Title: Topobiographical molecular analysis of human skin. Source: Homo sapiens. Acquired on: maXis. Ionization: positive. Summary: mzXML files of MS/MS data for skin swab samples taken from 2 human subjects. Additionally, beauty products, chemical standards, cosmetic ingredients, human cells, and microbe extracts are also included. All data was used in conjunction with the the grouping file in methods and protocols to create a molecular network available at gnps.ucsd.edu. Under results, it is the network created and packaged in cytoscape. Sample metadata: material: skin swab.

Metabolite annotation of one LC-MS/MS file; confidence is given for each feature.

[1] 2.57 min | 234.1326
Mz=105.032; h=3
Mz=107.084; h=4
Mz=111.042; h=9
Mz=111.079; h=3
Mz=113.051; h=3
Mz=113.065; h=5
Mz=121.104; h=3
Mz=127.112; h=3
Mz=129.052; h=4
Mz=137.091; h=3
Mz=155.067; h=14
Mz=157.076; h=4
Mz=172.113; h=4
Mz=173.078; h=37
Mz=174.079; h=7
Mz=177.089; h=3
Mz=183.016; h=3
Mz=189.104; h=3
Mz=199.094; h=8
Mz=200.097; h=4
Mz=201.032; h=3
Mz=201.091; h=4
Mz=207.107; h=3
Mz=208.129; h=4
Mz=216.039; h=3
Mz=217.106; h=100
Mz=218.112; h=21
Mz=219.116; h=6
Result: The ion is C10H20NO5+.
Structure candidates, most likely first: Hopantenic acid, CC(C)(CO)C(O)C(=O)NCCCC(=O)O as [M+H]+, p=0.07; Lactone G (AA-DEG), O=C1CCCCC(=O)OCCOCCO1 as [M+NH4]+, p=0.06; other, p=0.87

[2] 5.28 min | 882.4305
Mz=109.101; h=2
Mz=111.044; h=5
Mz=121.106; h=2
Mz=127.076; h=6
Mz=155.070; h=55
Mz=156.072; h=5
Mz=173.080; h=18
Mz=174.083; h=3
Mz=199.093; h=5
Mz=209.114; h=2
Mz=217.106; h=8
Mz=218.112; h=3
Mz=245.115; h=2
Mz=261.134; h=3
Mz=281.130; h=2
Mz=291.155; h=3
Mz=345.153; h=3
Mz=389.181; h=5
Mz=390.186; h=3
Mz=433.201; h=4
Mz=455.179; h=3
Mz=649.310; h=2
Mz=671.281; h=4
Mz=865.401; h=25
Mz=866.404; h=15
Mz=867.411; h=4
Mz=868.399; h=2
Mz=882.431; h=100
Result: The ion is C40H68NO20+.

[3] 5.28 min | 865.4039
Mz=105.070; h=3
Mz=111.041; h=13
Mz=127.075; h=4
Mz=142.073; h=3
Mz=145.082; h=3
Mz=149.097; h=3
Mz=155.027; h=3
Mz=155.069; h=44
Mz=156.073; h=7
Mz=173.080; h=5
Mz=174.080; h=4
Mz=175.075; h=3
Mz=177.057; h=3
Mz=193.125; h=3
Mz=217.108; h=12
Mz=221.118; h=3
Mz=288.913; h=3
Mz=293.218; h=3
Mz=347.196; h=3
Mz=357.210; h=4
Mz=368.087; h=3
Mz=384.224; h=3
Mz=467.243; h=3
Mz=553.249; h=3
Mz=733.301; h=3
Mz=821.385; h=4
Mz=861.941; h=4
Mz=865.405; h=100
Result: The ion is C40H65O20+. Another ion of the same compound would help confirm this.

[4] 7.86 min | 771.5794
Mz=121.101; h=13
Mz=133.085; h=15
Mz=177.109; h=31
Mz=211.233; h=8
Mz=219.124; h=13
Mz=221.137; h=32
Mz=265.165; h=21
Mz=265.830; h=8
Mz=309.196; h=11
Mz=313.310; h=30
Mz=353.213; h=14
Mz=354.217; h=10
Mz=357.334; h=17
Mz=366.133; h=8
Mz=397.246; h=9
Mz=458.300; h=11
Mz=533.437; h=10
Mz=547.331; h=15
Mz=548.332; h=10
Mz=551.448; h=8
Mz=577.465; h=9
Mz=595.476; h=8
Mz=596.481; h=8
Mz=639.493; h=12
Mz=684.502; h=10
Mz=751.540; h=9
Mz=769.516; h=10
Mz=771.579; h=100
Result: The ion is C40H83O13+. Another ion of the same compound would help confirm this.

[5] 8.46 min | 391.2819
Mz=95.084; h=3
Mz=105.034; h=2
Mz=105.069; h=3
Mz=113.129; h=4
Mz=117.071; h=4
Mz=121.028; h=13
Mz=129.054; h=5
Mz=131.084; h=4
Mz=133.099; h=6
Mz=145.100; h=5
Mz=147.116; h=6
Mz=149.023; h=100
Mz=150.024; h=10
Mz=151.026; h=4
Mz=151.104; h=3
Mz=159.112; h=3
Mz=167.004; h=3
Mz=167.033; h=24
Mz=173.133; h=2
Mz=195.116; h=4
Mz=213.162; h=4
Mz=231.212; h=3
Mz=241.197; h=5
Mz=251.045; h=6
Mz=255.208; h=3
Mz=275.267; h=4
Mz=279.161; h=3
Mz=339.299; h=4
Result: Likely formula C24H38O4 ([M+H]+, ion C24H39O4+). Class: Benzene and substituted derivatives.
